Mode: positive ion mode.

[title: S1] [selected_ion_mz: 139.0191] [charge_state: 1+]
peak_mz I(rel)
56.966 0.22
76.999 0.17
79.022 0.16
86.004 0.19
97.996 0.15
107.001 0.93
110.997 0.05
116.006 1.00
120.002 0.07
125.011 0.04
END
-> No annotation. Retention 483 s.

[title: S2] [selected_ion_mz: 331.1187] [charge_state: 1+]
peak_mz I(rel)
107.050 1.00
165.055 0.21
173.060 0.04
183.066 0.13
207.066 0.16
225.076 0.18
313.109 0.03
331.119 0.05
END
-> Level 3: related to the [M+H]+ ion of 1-(2,6-dimethoxyphenyl)-3-(4-hydroxyphenyl)propan-1-one, COc1cccc(OC)c1C(=O)CCc1ccc(O)cc1, with +CO2 (+43.9898 Da). So [M+H]+ of C18H18O6. Suggests a carboxyl group added. The link is tentative. Retention 495 s.
Peak assignments: m/z 331.119 precursor; m/z 313.109 C18H17O5+ (H2O lost); m/z 225.076 C11H13O5+ (C7H6O lost); m/z 207.066 C11H11O4+ (C7H8O2 lost); m/z 183.066 C9H11O4+ (C9H8O2 lost); m/z 165.055 C9H9O3+ (C9H10O3 lost); m/z 107.050 C7H7O+

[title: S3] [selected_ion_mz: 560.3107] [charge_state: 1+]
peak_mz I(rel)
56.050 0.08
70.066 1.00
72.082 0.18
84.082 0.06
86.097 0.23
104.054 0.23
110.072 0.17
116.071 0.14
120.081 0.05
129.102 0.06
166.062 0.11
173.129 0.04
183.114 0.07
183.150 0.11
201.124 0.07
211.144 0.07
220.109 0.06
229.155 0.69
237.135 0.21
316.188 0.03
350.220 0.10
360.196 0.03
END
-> Ion C25H46N5O7S+, likely [M+H]+ of C25H45N5O7S; structure open. Retention 292 s.
Peak assignments: m/z 237.135 C11H17N4O2+; m/z 229.155 C11H21N2O3+; m/z 220.109 C11H14N3O2+; m/z 211.144 C11H19N2O2+; m/z 201.124 C9H17N2O3+; m/z 183.150 C10H19N2O+; m/z 183.114 C9H15N2O2+; m/z 173.129 C8H17N2O2+; m/z 166.062 C7H8N3O2+; m/z 129.102 C6H13N2O+; m/z 120.081 C8H10N+; m/z 116.071 C5H10NO2+; m/z 110.072 C5H8N3+; m/z 104.054 C4H10NS+; m/z 86.097 C5H12N+; m/z 84.082 C5H10N+; m/z 72.082 C4H10N+; m/z 70.066 C4H8N+; m/z 56.050 C3H6N+

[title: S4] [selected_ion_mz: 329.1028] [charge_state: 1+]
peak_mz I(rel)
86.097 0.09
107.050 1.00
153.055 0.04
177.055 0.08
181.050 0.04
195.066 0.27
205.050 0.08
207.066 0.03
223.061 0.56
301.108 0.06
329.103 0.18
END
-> Composition C18H17O6+; not identified further. Retention 492 s.
Peak assignments: m/z 329.103 precursor; m/z 301.108 C17H17O5+ (CO lost); m/z 223.061 C11H11O5+ (C7H6O lost); m/z 205.050 C11H9O4+ (C7H8O2 lost); m/z 195.066 C10H11O4+ (C8H6O2 lost); m/z 177.055 C10H9O3+ (C8H8O3 lost); m/z 107.050 C7H7O+

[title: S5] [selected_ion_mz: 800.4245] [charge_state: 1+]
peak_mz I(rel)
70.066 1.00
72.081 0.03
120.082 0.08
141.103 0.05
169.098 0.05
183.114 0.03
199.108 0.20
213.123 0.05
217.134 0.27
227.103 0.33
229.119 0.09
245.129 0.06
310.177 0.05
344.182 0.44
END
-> Composition C39H58N7O11+; not identified further. Retention 420 s.
Peak assignments: m/z 344.182 C15H26N3O6+; m/z 310.177 C15H24N3O4+; m/z 245.129 C14H17N2O2+; m/z 229.119 C10H17N2O4+; m/z 227.103 C10H15N2O4+; m/z 217.134 C13H17N2O+; m/z 213.123 C10H17N2O3+; m/z 199.108 C9H15N2O3+; m/z 169.098 C8H13N2O2+; m/z 141.103 C7H13N2O+; m/z 120.082 C8H10N+; m/z 70.066 C4H8N+

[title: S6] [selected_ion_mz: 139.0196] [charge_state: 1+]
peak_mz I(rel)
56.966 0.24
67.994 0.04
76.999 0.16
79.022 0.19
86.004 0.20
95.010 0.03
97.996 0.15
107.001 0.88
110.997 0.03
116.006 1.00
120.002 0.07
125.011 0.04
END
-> No confident match or formula. Retention 471 s.

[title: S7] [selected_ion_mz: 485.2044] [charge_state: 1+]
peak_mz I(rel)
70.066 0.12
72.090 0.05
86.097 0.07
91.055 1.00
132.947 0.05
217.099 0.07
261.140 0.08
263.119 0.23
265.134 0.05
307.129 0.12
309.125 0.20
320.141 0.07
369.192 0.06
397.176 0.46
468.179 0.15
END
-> Composition C24H29N4O7+; not identified further. Retention 459 s.
Peak assignments: m/z 468.179 C24H26N3O7+ (NH3 lost); m/z 397.176 C22H25N2O5+ (C2H4N2O2 lost); m/z 320.141 C19H18N3O2+ (C5H11NO5 lost); m/z 309.125 C18H17N2O3+ (C6H12N2O4 lost); m/z 307.129 C15H19N2O5+ (C9H10N2O2 lost); m/z 265.134 C17H17N2O+; m/z 263.119 C17H15N2O+; m/z 261.140 C18H17N2+; m/z 91.055 C7H7+; m/z 86.097 C5H12N+; m/z 70.066 C4H8N+

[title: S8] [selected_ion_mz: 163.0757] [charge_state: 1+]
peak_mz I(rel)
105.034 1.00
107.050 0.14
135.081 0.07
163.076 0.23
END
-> Composition C10H11O2+; not identified further. May be an in-source fragment. Retention 475 s.
Peak assignments: m/z 163.076 precursor; m/z 135.081 C9H11O+ (CO lost); m/z 107.050 C7H7O+ (C3H4O lost); m/z 105.034 C7H5O+ (C3H6O lost)

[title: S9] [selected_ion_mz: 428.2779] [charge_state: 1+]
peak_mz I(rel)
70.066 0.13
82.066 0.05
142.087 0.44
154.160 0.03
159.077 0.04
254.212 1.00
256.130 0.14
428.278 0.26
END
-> Unassigned. Retention 396 s.

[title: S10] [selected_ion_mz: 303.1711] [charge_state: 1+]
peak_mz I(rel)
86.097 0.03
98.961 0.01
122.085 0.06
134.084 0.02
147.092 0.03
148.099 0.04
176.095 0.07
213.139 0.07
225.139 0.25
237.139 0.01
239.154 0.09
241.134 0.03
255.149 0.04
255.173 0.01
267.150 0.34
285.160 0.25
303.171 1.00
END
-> Ion C17H23N2O3+, likely [M+H]+ of C17H22N2O3; structure open. Retention 382 s.
Peak assignments: m/z 303.171 precursor; m/z 285.160 C17H21N2O2+ (H2O lost); m/z 267.150 C17H19N2O+ (2 H2O lost); m/z 255.149 C16H19N2O+ (CH4O2 lost); m/z 241.134 C15H17N2O+ (C2H6O2 lost); m/z 239.154 C16H19N2+ (CH2O2 + H2O lost); m/z 225.139 C15H17N2+ (C2H6O3 lost); m/z 213.139 C14H17N2+ (C3H6O3 lost); m/z 176.095 C10H12N2O+•; m/z 148.099 C9H12N2+•; m/z 147.092 C9H11N2+ (C8H12O3 lost); m/z 122.085 C7H10N2+•; m/z 86.097 C5H12N+

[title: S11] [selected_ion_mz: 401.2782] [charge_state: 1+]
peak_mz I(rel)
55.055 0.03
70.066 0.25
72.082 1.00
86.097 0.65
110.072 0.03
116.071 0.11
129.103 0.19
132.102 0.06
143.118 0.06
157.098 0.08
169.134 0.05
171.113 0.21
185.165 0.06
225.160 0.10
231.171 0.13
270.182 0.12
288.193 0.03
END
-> Ion C19H37N4O5+, likely [M+H]+ of C19H36N4O5; structure open. Class: Polypeptides. Retention 266 s.
Peak assignments: m/z 270.182 C13H24N3O3+ (C6H13NO2 lost); m/z 231.171 C11H23N2O3+ (C8H14N2O2 lost); m/z 225.160 C12H21N2O2+ (C7H16N2O3 lost); m/z 185.165 C10H21N2O+; m/z 171.113 C8H15N2O2+; m/z 169.134 C9H17N2O+; m/z 157.098 C7H13N2O2+; m/z 143.118 C7H15N2O+; m/z 132.102 C6H14NO2+; m/z 129.103 C6H13N2O+; m/z 116.071 C5H10NO2+; m/z 86.097 C5H12N+; m/z 72.082 C4H10N+; m/z 70.066 C4H8N+

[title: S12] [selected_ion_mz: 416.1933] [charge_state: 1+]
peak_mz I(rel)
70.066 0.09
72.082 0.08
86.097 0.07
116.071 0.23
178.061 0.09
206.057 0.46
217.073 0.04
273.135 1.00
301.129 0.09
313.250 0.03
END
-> Ion C20H26N5O5+, likely [M+H]+ of C20H25N5O5; structure open. Class: Carboxylic acids and derivatives. Retention 418 s.
Peak assignments: m/z 273.135 C14H17N4O2+ (C6H9NO3 lost); m/z 206.057 C9H8N3O3+; m/z 178.061 C8H8N3O2+; m/z 116.071 C5H10NO2+; m/z 86.097 C5H12N+; m/z 72.082 C4H10N+; m/z 70.066 C4H8N+

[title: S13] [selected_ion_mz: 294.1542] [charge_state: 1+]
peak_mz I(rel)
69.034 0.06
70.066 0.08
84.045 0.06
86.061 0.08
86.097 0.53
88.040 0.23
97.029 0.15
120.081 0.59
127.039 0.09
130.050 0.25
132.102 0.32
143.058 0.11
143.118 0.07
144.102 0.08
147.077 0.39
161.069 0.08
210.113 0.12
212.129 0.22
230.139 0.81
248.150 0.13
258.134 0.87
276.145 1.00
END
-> Ion C12H24NO7+, likely [M+H]+ of C12H23NO7; structure open. Class: Carboxylic acids and derivatives. Retention 57 s.
Structure candidates for C12H23NO7 [M+H]+, most likely first: CC(C)CC(NC(C=O)C(O)C(O)C(O)CO)C(=O)O, p=0.07; CC(C)CC(NCC(=O)C(O)C(O)C(O)CO)C(=O)O, p=0.06; other, p=0.87
Peak assignments: m/z 276.145 C12H22NO6+ (H2O lost); m/z 258.134 C12H20NO5+ (2 H2O lost); m/z 248.150 C11H22NO5+ (CH2O2 lost); m/z 230.139 C11H20NO4+ (CH2O2 + H2O lost); m/z 212.129 C11H18NO3+ (CH6O4 lost); m/z 210.113 C11H16NO3+ (CH8O4 lost); m/z 144.102 C7H14NO2+ (C5H10O5 lost); m/z 132.102 C6H14NO2+ (C6H10O5 lost); m/z 130.050 C5H8NO3+ (C7H16O4 lost); m/z 127.039 C6H7O3+ (C6H17NO4 lost); m/z 120.081 C8H10N+ (C4H14O7 lost); m/z 97.029 C5H5O2+ (C7H19NO5 lost); m/z 88.040 C3H6NO2+; m/z 86.097 C5H12N+; m/z 86.061 C4H8NO+; m/z 84.045 C4H6NO+; m/z 70.066 C4H8N+; m/z 69.034 C4H5O+

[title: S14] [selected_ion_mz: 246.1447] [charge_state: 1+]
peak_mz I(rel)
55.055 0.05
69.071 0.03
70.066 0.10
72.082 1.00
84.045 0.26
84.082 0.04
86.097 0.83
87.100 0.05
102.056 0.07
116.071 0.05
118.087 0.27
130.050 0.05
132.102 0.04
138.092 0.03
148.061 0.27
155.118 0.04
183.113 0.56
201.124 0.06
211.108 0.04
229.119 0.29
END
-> Level 3: related to the [M+H]+ ion of Pyroglutamylvaline, CC(C)C(NC(=O)C1CCC(=O)N1)C(=O)O, with +H3N (+17.0265 Da). Ion formula C10H20N3O4+. Treat the relationship as a lead only. Retention 48 s.
Peak assignments: m/z 229.119 C10H17N2O4+ (NH3 lost); m/z 211.108 C10H15N2O3+ (H2O + NH3 lost); m/z 201.124 C9H17N2O3+ (CH3NO lost); m/z 183.113 C9H15N2O2+ (CH5NO2 lost); m/z 155.118 C8H15N2O+ (C2H5NO3 lost); m/z 138.092 C8H12NO+ (C2H8N2O3 lost); m/z 118.087 C5H12NO2+ (C5H8N2O2 lost); m/z 116.071 C5H10NO2+ (C5H10N2O2 lost); m/z 102.056 C4H8NO2+ (C6H12N2O2 lost); m/z 86.097 C5H12N+ (C5H8N2O4 lost); m/z 84.082 C5H10N+ (C5H10N2O4 lost); m/z 84.045 C4H6NO+ (C6H14N2O3 lost); m/z 72.082 C4H10N+ (C6H10N2O4 lost); m/z 70.066 C4H8N+ (C6H12N2O4 lost); m/z 69.071 C5H9+ (C5H11N3O4 lost); m/z 55.055 C4H7+ (C6H13N3O4 lost)

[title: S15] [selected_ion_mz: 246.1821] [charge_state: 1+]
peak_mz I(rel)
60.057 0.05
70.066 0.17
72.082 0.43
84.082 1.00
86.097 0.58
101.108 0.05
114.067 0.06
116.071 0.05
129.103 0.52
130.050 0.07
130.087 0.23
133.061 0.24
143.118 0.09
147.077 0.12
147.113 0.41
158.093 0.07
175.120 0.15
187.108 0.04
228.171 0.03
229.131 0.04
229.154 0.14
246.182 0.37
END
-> Ion C11H24N3O3+, likely [M+H]+ of C11H23N3O3; structure open. Class: Carboxylic acids and derivatives. Retention 39 s.
Structure candidates for C11H23N3O3 [M+H]+, most likely first: Valyllysine, CC(C)C(N)C(=O)NC(CCCCN)C(=O)O, p=0.39; Lysylvaline, CC(C)C(NC(=O)C(N)CCCCN)C(=O)O, p=0.05; other, p=0.56
Peak assignments: m/z 246.182 precursor; m/z 158.093 C6H12N3O2+ (C5H12O lost); m/z 147.113 C6H15N2O2+ (C5H9NO lost); m/z 147.077 C5H11N2O3+ (C6H13N lost); m/z 143.118 C7H15N2O+ (C4H9NO2 lost); m/z 133.061 C4H9N2O3+ (C7H15N lost); m/z 130.087 C6H12NO2+ (C5H12N2O lost); m/z 130.050 C5H8NO3+ (C6H16N2 lost); m/z 129.103 C6H13N2O+ (C5H11NO2 lost); m/z 116.071 C5H10NO2+ (C6H14N2O lost); m/z 114.067 C4H8N3O+ (C7H16O2 lost); m/z 101.108 C5H13N2+ (C6H11NO3 lost); m/z 86.097 C5H12N+ (C6H12N2O3 lost); m/z 84.082 C5H10N+ (C6H14N2O3 lost); m/z 72.082 C4H10N+ (C7H14N2O3 lost); m/z 70.066 C4H8N+ (C7H16N2O3 lost)

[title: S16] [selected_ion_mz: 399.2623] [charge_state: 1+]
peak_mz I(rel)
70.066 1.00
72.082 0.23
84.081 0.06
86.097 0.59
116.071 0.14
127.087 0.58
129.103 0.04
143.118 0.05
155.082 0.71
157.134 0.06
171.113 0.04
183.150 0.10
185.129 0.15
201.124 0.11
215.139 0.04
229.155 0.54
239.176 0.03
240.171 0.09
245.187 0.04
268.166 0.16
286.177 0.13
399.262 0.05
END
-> Ion C19H35N4O5+, likely [M+H]+ of C19H34N4O5; structure open. Class: Polypeptides. Retention 236 s.
Peak assignments: m/z 399.262 precursor; m/z 286.177 C13H24N3O4+ (C6H11NO lost); m/z 268.166 C13H22N3O3+ (C6H13NO2 lost); m/z 240.171 C12H22N3O2+ (C7H13NO3 lost); m/z 229.155 C11H21N2O3+ (C8H14N2O2 lost); m/z 201.124 C9H17N2O3+ (C10H18N2O2 lost); m/z 185.129 C9H17N2O2+; m/z 183.150 C10H19N2O+; m/z 157.134 C8H17N2O+; m/z 155.082 C7H11N2O2+; m/z 143.118 C7H15N2O+; m/z 127.087 C6H11N2O+; m/z 116.071 C5H10NO2+; m/z 86.097 C5H12N+; m/z 84.081 C5H10N+; m/z 72.082 C4H10N+; m/z 70.066 C4H8N+

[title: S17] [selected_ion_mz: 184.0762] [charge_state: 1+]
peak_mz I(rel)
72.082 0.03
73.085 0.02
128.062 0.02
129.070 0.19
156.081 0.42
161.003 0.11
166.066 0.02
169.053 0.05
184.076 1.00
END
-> Composition C12H10NO+; not identified further. Retention 489 s.
Peak assignments: m/z 184.076 precursor; m/z 169.053 C11H7NO+•; m/z 166.066 C12H8N+ (H2O lost); m/z 156.081 C11H10N+ (CO lost); m/z 129.070 C10H9+ (C2HNO lost)

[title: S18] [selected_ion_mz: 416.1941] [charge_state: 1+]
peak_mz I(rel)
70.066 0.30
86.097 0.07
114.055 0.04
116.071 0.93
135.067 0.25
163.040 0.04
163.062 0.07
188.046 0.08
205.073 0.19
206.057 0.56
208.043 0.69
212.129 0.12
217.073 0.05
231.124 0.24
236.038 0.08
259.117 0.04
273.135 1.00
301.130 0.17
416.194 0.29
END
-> Ion C20H26N5O5+, likely [M+H]+ of C20H25N5O5; structure open. Class: Carboxylic acids and derivatives. Retention 448 s.
Peak assignments: m/z 416.194 precursor; m/z 301.130 C15H17N4O3+ (C5H9NO2 lost); m/z 273.135 C14H17N4O2+ (C6H9NO3 lost); m/z 217.073 C10H9N4O2+ (C10H17NO3 lost); m/z 212.129 C11H18NO3+; m/z 206.057 C9H8N3O3+; m/z 205.073 C9H9N4O2+; m/z 188.046 C9H6N3O2+; m/z 163.040 C9H7O3+; m/z 135.067 C6H7N4+; m/z 116.071 C5H10NO2+; m/z 86.097 C5H12N+; m/z 70.066 C4H8N+

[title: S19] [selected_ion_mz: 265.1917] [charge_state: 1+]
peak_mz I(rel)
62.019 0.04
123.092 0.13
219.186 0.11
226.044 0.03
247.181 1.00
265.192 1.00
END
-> Composition C15H25N2O2+; not identified further. Retention 504 s.
Peak assignments: m/z 265.192 precursor; m/z 247.181 C15H23N2O+ (H2O lost); m/z 219.186 C14H23N2+ (CH2O2 lost); m/z 123.092 C7H11N2+ (C8H14O2 lost)

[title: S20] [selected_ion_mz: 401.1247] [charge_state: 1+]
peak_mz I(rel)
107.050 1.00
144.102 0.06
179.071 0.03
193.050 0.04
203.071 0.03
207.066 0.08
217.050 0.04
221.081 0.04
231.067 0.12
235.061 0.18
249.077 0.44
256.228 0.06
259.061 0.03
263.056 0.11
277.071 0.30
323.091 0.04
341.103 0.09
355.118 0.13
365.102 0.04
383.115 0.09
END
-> Ion C21H21O8+, likely [M+H]+ of C21H20O8; structure open. Retention 475 s.
Peak assignments: m/z 383.115 C21H19O7+ (H2O lost); m/z 355.118 C20H19O6+ (CH2O2 lost); m/z 341.103 C19H17O6+ (C2H4O2 lost); m/z 277.071 C14H13O6+ (C7H8O2 lost); m/z 263.056 C13H11O6+ (C8H10O2 lost); m/z 249.077 C13H13O5+ (C8H8O3 lost); m/z 235.061 C12H11O5+ (C9H10O3 lost); m/z 221.081 C12H13O4+ (C9H8O4 lost); m/z 217.050 C12H9O4+ (C9H12O4 lost); m/z 207.066 C11H11O4+ (C10H10O4 lost); m/z 193.050 C10H9O4+; m/z 107.050 C7H7O+

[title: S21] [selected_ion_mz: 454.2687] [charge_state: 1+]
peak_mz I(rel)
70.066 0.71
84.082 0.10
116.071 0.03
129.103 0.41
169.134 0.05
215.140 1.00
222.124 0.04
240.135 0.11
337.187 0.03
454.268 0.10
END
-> Ion C21H36N5O6+, likely [M+H]+ of C21H35N5O6; structure open. Class: Polypeptides. Retention 68 s.
Structure candidates for C21H35N5O6 [M+H]+, most likely first: CC(C)C(NC(=O)C1CCCN1C(=O)C(CCCCN)NC(=O)C1CCC(=O)N1)C(=O)O (in silico), p=0.21; other, p=0.79
Peak assignments: m/z 454.268 precursor; m/z 240.135 C11H18N3O3+; m/z 215.140 C10H19N2O3+; m/z 169.134 C9H17N2O+; m/z 129.103 C6H13N2O+; m/z 84.082 C5H10N+; m/z 70.066 C4H8N+

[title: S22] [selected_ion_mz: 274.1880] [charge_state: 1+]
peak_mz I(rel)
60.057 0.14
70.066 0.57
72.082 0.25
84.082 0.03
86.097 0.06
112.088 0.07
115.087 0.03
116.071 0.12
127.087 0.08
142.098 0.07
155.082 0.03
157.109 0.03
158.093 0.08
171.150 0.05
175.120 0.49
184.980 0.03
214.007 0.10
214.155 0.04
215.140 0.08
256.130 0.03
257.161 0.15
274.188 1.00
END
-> Ion C11H24N5O3+, likely [M+H]+ of C11H23N5O3; structure open. Class: Carboxylic acids and derivatives. Retention 40 s.
Structure candidates for C11H23N5O3 [M+H]+, most likely first: Arg-Val, CC(C)C(NC(=O)C(N)CCCNC(=N)N)C(=O)O, p=0.20; other, p=0.80
Peak assignments: m/z 274.188 precursor; m/z 257.161 C11H21N4O3+ (NH3 lost); m/z 215.140 C10H19N2O3+ (CH5N3 lost); m/z 214.155 C10H20N3O2+ (CH4N2O lost); m/z 175.120 C6H15N4O2+ (C5H9NO lost); m/z 171.150 C9H19N2O+ (C2H5N3O2 lost); m/z 158.093 C6H12N3O2+ (C5H12N2O lost); m/z 157.109 C6H13N4O+ (C5H11NO2 lost); m/z 155.082 C7H11N2O2+ (C4H13N3O lost); m/z 142.098 C6H12N3O+ (C5H12N2O2 lost); m/z 127.087 C6H11N2O+ (C5H13N3O2 lost); m/z 116.071 C5H10NO2+ (C6H14N4O lost); m/z 115.087 C5H11N2O+ (C6H13N3O2 lost); m/z 112.088 C5H10N3+ (C6H14N2O3 lost); m/z 86.097 C5H12N+ (C6H12N4O3 lost); m/z 84.082 C5H10N+ (C6H14N4O3 lost); m/z 72.082 C4H10N+; m/z 70.066 C4H8N+

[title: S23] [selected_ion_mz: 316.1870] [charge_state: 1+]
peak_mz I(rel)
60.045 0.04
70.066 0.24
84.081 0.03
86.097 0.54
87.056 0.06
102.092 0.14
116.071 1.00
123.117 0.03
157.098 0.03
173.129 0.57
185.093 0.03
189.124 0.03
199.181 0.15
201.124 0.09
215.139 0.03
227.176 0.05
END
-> Composition C14H26N3O5+; not identified further. Class: Carboxylic acids and derivatives. May be an in-source fragment. Retention 103 s.
Peak assignments: m/z 227.176 C12H23N2O2+ (C2H3NO3 lost); m/z 201.124 C9H17N2O3+ (C5H9NO2 lost); m/z 199.181 C11H23N2O+ (C3H3NO4 lost); m/z 173.129 C8H17N2O2+ (C6H9NO3 lost); m/z 116.071 C5H10NO2+; m/z 102.092 C5H12NO+; m/z 87.056 C3H7N2O+; m/z 86.097 C5H12N+; m/z 70.066 C4H8N+

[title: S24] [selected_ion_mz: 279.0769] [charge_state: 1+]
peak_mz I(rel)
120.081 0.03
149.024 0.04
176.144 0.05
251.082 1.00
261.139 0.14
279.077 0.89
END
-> Ion C16H11N2O3+, likely [M+H]+ of C16H10N2O3; structure open. Retention 491 s.
Structure candidates for C16H10N2O3 [M+H]+, most likely first: 1-(furan-3-yl)-9H-pyrido[3,4-b]indole-3-carboxylic acid, O=C(O)c1cc2c([nH]c3ccccc32)c(-c2ccoc2)n1, p=0.48; Dehydroxymethylflazine, O=C(O)c1cc2c([nH]c3ccccc32)c(-c2ccco2)n1, p=0.08; 11-oxo-5,10-dihydroindolo[3,2-b]quinoline-9-carboxylic acid, O=C(O)c1cccc2c1[nH]c1c(=O)c3ccccc3[nH]c12, p=0.04; (6-oxo-5H-indolo[1,2-c]quinazolin-12-yl) formate, O=COc1c2ccccc2n2c(=O)[nH]c3ccccc3c12, p=0.03; other, p=0.37
Peak assignments: m/z 279.077 precursor; m/z 251.082 C15H11N2O2+ (CO lost); m/z 149.024 C8H5O3+ (C8H6N2 lost)

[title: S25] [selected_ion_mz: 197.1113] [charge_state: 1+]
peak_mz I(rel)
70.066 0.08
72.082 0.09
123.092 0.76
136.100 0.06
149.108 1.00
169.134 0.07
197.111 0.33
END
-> Best ion formula, uncertain: C10H17N2S+. Retention 416 s.
Peak assignments: m/z 197.111 precursor; m/z 149.108 C9H13N2+ (CH4S lost); m/z 123.092 C7H11N2+ (C3H6S lost); m/z 72.082 C4H10N+ (C6H7NS lost); m/z 70.066 C4H8N+ (C6H9NS lost)

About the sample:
Organism or sample type: Bacteroides thetaiotaomicron
Instrument: Q Exactive
Time: 24 h
Method: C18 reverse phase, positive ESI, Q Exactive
Strain: VPI-5482
Treatment: chemical mixture added
Extract: methanol-water 1:1
Data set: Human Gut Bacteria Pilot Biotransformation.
Tags: biotransformation, hamburger
MassIVE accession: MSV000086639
